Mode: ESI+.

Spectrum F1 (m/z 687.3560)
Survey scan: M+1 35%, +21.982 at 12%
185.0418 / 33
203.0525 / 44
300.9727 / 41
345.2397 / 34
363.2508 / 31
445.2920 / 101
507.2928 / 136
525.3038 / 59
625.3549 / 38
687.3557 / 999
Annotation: Likely formula C32H56O14 ([M+Na]+, ion C32H56NaO14+). Likely class: Prenol lipids. Estimated probability 0.95. Eluted at 6.0 min. Collision energy 40.

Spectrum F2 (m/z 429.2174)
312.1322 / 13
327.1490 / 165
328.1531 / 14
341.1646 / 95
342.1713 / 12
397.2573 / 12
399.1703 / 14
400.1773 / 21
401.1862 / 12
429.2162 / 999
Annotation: Likely formula C27H28N2O3 ([M+H]+, ion C27H29N2O3+). Likely class: Benzopyrans. Estimated probability 0.94. Eluted at 6.1 min. Collision energy 40.
Ranked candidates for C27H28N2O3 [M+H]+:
- CCN=c1cc2oc3cc(NCC)c(C)cc3c(-c3ccccc3C(=O)OC)c-2cc1C: 48%
- CCN=c1cc2oc3cc(NCC)ccc3c(-c3ccccc3C(=O)OCC)c-2cc1C: 6%
- something else: 46%

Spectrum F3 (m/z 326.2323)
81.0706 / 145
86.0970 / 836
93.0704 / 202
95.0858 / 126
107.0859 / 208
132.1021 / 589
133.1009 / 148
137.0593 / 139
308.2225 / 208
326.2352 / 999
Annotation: The ion is C18H32NO4+. Likely class: Carboxylic acids and derivatives. Estimated probability 1.00. Eluted at 6.1 min. Collision energy 40.
Ranked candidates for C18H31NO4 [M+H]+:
- N-<9,10-dihydrojasmonoyl>-(S)-isoleucine, CCCCCC1C(=O)CCC1CC(=O)NC(C(=O)O)C(C)CC: 21%
- something else: 79%

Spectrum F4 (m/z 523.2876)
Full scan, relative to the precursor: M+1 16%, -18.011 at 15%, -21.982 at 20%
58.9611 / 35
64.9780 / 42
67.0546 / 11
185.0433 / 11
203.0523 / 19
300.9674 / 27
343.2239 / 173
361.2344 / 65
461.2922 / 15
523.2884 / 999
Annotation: Likely formula C26H44O9 ([M+Na]+, ion C26H44NaO9+). Estimated probability 0.95. Eluted at 6.1 min. Collision energy 40.

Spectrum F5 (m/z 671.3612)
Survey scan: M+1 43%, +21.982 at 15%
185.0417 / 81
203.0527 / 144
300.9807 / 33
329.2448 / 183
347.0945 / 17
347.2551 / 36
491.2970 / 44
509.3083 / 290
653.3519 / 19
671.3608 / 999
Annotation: Likely formula C32H56O13 ([M+Na]+, ion C32H56NaO13+). Estimated probability 0.96. Eluted at 6.1 min. Collision energy 40.

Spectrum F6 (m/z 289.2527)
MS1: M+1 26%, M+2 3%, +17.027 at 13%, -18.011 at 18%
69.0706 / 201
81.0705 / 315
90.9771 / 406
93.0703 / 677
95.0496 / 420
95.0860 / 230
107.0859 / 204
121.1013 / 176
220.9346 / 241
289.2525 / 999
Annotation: The ion is C20H33O+. Likely class: Prenol lipids. Estimated probability 1.00. Eluted at 6.1 min. Collision energy 40.

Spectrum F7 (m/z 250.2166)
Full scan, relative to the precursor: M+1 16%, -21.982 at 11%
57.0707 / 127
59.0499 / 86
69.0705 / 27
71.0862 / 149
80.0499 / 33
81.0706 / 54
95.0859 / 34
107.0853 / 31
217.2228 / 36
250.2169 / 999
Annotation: Tentative composition C16H28NO+. Estimated probability 0.80. Eluted at 6.1 min. Collision energy 40.

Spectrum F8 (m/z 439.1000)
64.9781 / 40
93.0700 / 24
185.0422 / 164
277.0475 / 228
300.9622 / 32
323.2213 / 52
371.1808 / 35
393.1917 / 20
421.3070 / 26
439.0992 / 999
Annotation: Likely formula C21H20O9 ([M+Na]+, ion C21H20NaO9+). Estimated probability 0.95. Eluted at 6.2 min. Collision energy 40.

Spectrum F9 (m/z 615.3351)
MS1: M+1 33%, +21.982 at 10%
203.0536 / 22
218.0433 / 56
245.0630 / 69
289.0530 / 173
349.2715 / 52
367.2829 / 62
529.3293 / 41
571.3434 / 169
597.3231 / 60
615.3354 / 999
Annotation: Likely formula C29H52O12 ([M+Na]+, ion C29H52NaO12+). Estimated probability 0.90. Eluted at 6.2 min. Collision energy 40.

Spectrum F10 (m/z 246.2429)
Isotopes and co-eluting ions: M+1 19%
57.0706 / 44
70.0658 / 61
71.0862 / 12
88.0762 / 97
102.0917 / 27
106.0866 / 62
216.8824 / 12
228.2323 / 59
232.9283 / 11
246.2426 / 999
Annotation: The ion is C14H32NO2+. Estimated probability 1.00. Eluted at 6.2 min. Collision energy 40.

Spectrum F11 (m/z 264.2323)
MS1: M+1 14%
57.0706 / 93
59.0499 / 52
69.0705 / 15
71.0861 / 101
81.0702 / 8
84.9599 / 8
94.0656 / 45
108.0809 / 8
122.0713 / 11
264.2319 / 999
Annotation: The ion is C17H30NO+. Estimated probability 0.95. Eluted at 6.2 min. Collision energy 40.

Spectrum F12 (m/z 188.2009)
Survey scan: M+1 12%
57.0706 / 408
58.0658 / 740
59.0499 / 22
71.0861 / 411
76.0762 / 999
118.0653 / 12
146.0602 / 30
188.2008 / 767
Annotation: Likely formula C11H25NO ([M+H]+, ion C11H26NO+). Likely class: Organonitrogen compounds. Estimated probability 1.00. Eluted at 6.2 min. Collision energy 40.

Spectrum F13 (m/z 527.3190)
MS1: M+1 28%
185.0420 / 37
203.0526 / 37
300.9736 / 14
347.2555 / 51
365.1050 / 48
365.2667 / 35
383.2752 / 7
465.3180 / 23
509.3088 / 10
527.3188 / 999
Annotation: Likely formula C26H48O9 ([M+Na]+, ion C26H48NaO9+). Estimated probability 0.94. Eluted at 6.2 min. Collision energy 40.

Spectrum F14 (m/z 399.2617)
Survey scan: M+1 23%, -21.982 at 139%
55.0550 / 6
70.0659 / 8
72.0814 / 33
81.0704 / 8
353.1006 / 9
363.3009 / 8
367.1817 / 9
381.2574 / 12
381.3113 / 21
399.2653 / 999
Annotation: The ion is C22H36N2NaO3+. Another ion of the same compound would help confirm this. Estimated probability 0.96. Eluted at 6.2 min. Collision energy 40.

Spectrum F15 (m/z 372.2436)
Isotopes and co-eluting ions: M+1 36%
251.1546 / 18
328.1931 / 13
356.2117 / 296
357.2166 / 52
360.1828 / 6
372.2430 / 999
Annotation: The ion is C25H30N3+. Estimated probability 1.00. Eluted at 6.2 min. Collision energy 40.

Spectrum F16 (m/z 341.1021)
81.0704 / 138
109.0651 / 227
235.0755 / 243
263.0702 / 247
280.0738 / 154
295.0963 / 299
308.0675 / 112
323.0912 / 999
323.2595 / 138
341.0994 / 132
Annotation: Likely formula C19H16O6 ([M+H]+, ion C19H17O6+). Estimated probability 0.96. Eluted at 6.2 min. Collision energy 40.

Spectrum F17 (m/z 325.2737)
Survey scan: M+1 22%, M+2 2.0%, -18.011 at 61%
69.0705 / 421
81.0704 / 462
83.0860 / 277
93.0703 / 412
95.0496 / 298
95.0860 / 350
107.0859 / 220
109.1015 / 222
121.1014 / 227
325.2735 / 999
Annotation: Level 3: related to FA 20:3;O2, with +H2 -O (-13.9793 Da). Likely C20H36O3, observed as [M+H]+. Reads as a carbonyl reduced to CH2. Treat the relationship as a lead only. Eluted at 6.3 min. Collision energy 40.

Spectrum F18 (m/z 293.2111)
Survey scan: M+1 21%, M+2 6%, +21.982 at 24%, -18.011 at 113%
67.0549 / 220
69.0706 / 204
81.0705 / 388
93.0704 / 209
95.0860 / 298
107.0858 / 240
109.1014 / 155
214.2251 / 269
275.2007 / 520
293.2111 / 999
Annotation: The ion is C18H29O3+. Likely class: Fatty Acyls. Estimated probability 1.00. Eluted at 6.3 min. Collision energy 40.

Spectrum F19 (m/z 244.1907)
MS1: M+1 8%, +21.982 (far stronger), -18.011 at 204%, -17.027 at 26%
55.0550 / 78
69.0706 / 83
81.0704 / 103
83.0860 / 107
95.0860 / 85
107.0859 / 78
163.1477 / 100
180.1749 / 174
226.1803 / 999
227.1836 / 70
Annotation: Likely formula C13H25NO3 ([M+H]+, ion C13H26NO3+). Likely class: Fatty Acyls. Estimated probability 0.97. Eluted at 6.3 min. Collision energy 40.
Ranked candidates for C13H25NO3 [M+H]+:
- 13-amino-13-oxotridecanoic acid, NC(=O)CCCCCCCCCCCC(=O)O (in silico): 21%
- something else: 79%

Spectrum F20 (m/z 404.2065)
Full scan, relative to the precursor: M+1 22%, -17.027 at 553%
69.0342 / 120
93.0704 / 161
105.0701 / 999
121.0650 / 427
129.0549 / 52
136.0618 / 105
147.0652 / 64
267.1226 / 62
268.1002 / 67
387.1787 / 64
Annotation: The ion is C22H30NO6+. Estimated probability 1.00. Eluted at 6.4 min. Collision energy 40.

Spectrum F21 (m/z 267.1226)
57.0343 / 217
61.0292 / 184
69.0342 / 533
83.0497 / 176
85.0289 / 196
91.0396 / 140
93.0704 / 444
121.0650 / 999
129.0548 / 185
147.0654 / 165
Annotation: The ion is C14H19O5+. Estimated probability 1.00. Eluted at 6.4 min. Collision energy 40.
Ranked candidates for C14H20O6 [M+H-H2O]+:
- Cc1ccc(C2OC(CO)C(O)C(C(O)CO)O2)cc1: 6%
- Cc1ccc(C2OCC(O)C(C(O)C(O)CO)O2)cc1: 6%
- something else: 88%

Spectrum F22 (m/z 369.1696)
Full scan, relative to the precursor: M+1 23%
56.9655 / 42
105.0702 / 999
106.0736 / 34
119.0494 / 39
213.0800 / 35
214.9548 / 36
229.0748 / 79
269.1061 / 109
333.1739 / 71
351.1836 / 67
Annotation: The ion is C22H25O5+. Another ion of the same compound would help confirm this. Estimated probability 0.95. Eluted at 6.4 min. Collision energy 40.

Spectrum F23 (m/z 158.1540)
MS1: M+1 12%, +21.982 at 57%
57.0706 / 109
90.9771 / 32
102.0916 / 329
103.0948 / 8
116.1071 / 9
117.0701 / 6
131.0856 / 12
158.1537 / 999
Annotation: Likely formula C9H19NO ([M+H]+, ion C9H20NO+). Estimated probability 0.98. Eluted at 6.5 min. Collision energy 40.

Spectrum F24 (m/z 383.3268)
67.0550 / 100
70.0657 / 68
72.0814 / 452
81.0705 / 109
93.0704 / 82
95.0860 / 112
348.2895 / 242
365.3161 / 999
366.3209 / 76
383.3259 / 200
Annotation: Likely formula C22H42N2O3 ([M+H]+, ion C22H43N2O3+). Estimated probability 0.98. Eluted at 6.5 min. Collision energy 40.

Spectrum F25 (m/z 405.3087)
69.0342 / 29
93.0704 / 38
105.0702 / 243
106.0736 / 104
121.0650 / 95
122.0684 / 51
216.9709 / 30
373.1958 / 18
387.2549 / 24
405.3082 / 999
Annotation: Likely formula C22H42N2O3 ([M+Na]+, ion C22H42N2NaO3+). Another ion of the same compound would help confirm this. Estimated probability 0.92. Eluted at 6.5 min. Collision energy 40.

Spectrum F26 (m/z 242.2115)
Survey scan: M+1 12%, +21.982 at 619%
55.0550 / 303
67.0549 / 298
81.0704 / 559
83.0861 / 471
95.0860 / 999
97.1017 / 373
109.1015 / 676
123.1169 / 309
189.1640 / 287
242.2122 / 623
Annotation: The ion is C14H28NO2+. Estimated probability 1.00. Eluted at 6.5 min. Collision energy 40.

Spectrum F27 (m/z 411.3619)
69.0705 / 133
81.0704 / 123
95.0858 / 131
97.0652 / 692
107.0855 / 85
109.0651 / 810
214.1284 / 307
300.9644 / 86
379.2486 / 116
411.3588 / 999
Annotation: Likely formula C29H46O ([M+H]+, ion C29H47O+). Estimated probability 0.92. Eluted at 6.5 min. Collision energy 40.
Ranked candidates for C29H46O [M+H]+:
- Stigmasta-4,22-dien-3-one, CCC(C=CC(C)C1CCC2C3CCC4=CC(=O)CCC4(C)C3CCC12C)C(C)C: 21%
- C=C(CCC(C)C1CCC2C3CCC4=CC(=O)CCC4(C)C3CCC12C)C(C)CC: 3%
- something else: 76%

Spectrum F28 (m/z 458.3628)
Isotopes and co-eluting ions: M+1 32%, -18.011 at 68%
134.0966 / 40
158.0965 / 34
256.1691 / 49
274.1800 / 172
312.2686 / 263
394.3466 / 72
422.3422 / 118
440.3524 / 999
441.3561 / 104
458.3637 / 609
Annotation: The ion is C29H48NO3+. Likely class: Fatty Acyls. Estimated probability 0.99. Eluted at 6.5 min. Collision energy 40.

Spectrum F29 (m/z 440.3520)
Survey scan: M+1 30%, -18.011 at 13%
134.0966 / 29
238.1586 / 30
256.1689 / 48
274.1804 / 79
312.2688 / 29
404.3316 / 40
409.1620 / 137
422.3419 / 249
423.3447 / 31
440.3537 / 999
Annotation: The ion is C29H46NO2+. Another ion of the same compound would help confirm this. Estimated probability 0.96. Eluted at 6.5 min. Collision energy 40.

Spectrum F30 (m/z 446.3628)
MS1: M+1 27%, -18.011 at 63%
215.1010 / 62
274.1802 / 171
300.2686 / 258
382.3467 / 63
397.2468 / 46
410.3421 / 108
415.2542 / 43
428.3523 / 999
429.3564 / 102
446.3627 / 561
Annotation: The ion is C28H48NO3+. Estimated probability 1.00. Eluted at 6.5 min. Collision energy 40.

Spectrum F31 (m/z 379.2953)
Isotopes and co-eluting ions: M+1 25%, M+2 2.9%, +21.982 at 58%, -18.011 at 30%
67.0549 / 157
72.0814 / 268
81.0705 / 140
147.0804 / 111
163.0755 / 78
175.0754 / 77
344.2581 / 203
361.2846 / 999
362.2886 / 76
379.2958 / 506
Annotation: Tentative composition C22H39N2O3+. Estimated probability 0.78. Eluted at 6.5 min. Collision energy 40.

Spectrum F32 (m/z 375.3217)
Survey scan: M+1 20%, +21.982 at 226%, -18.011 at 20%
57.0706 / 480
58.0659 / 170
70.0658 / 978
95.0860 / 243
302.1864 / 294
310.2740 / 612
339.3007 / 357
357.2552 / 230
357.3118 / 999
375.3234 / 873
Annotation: Tentative composition C20H43N2O4+. Estimated probability 0.63. Eluted at 6.6 min. Collision energy 40.

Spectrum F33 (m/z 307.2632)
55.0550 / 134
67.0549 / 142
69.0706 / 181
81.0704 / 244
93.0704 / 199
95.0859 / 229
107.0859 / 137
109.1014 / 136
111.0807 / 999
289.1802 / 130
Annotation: The ion is C20H35O2+. Estimated probability 1.00. Eluted at 6.6 min. Collision energy 40.

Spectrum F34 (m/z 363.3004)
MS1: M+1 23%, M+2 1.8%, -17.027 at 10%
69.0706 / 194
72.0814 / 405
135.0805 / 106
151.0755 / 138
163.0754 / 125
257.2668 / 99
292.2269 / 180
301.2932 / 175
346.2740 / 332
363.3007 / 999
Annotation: Tentative composition C22H39N2O2+. Estimated probability 0.74. Eluted at 6.6 min. Collision energy 40.

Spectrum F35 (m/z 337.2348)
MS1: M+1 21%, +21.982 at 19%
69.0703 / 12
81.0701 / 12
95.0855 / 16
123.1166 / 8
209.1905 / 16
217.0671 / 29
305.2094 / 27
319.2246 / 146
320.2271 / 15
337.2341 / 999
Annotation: Likely formula C18H34O4 ([M+Na]+, ion C18H34NaO4+). Estimated probability 0.93. Eluted at 6.6 min. Collision energy 40.

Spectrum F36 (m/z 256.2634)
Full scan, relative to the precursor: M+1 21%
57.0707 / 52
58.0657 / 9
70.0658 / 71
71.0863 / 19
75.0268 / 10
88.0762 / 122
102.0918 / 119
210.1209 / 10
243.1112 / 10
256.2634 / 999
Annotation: The ion is C16H34NO+. Likely class: Organonitrogen compounds. Estimated probability 1.00. Eluted at 6.6 min. Collision energy 40.

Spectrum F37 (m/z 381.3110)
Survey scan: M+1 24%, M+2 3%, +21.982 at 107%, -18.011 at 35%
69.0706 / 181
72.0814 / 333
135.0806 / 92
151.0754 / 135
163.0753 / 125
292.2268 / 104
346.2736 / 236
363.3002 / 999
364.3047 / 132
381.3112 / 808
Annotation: Tentative composition C22H41N2O3+. Estimated probability 0.56. Eluted at 6.6 min. Collision energy 40.

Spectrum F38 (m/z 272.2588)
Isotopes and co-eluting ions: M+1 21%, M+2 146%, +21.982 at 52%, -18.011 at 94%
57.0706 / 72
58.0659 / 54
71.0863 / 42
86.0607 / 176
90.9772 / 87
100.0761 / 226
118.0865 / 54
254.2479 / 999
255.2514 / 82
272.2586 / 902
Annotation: Likely formula C16H33NO2 ([M+H]+, ion C16H34NO2+). Estimated probability 0.77. Eluted at 6.7 min. Collision energy 40.
Ranked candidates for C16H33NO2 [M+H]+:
- CCCCCCCCCCCCN1CCOC(O)C1 (in silico): 11%
- something else: 89%

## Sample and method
Source: Triticum aestivum
MS platform: Thermo Q Exactive HF-X Orbitrap
Sample: strain: Zhoumai 22; extract: 80% methanol; material: grain; method: positive polarity, C18; cultivar: ZM22; sample source: wheat grains
Title: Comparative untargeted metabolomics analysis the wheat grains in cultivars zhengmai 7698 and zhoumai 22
